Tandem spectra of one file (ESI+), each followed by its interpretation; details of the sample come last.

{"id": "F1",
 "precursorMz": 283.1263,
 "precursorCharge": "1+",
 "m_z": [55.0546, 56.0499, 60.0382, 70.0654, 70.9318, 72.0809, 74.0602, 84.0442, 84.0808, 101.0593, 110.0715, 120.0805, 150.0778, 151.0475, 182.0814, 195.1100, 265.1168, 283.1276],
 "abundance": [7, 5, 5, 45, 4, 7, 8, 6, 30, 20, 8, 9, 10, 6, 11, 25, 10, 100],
 "annotation": ["C4H7+", "C3H6N+", "", "C4H8N+", "", "C4H10N+", "C3H8NO+", "C4H6NO+", "C5H10N+", "C5H9O2+", "", "C8H10N+", "C8H10N2O+•", "C5H8N2NaO2+", "C9H12NO3+", "C8H16N2NaO2+ (C3H4O3 lost)", "", "C11H20N2NaO5+ precursor"]}
ID: Ion formula C11H20N2NaO5+; adduct and structure open. Another ion of the same compound would help confirm this. tR 30 s.

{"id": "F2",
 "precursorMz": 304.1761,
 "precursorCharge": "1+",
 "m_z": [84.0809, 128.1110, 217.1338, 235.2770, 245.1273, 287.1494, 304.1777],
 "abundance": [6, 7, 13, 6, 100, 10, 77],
 "annotation": ["C5H10N+", "", "C13H17N2O+ (C2H5N3O lost)", "", "C14H17N2O2+ (CH5N3 lost)", "C15H19N4O2+ (NH3 lost)", "C15H22N5O2+ precursor"]}
ID: Likely formula C15H21N5O2 ([M+H]+, ion C15H22N5O2+). tR 44 s.
Possible structures for C15H21N5O2 [M+H]+ (probability): 0.35 N=C(N)NCCCC1NC(=O)C(Cc2ccccc2)NC1=O | 0.65 other

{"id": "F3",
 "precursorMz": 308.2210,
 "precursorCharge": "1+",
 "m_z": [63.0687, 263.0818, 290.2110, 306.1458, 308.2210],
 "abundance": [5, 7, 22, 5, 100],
 "annotation": ["", "", "C18H28NO2+ (H2O lost)", "", "C18H30NO3+ precursor"]}
ID: Ion formula C18H30NO3+; adduct and structure open. tR 239 s.
Possible structures for C18H29NO3 [M+H]+ (probability): 0.27 O=C(O)CC1(CN2CC3(CCCCC3)CC2=O)CCCCC1 | 0.73 other

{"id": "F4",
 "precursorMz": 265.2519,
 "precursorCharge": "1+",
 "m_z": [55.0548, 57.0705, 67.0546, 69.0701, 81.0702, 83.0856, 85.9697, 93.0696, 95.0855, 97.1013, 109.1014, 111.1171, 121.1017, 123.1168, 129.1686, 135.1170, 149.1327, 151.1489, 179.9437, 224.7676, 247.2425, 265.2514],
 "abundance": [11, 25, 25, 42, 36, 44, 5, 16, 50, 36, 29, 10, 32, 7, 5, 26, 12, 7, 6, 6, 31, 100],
 "annotation": ["C4H7+", "C4H9+", "C5H7+", "C5H9+", "C6H9+", "C6H11+", "", "C7H9+", "C7H11+", "C7H13+", "C8H13+", "C8H15+", "C9H13+", "C9H15+", "", "C10H15+", "C11H17+", "C11H19+", "", "", "C18H31+ (H2O lost)", "C18H33O+ precursor"]}
ID: Ion formula C18H33O+; adduct and structure open. tR 500 s.

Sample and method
Sample origin: Rattus
Mass spectrometer: Q Exactive
Preparation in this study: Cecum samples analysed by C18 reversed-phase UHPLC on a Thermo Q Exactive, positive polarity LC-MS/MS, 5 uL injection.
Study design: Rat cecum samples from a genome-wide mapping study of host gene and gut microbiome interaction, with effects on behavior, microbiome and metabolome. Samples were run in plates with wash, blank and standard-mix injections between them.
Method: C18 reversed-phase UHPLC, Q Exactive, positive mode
Material: cecum
Project: SEED - Rat Cecum
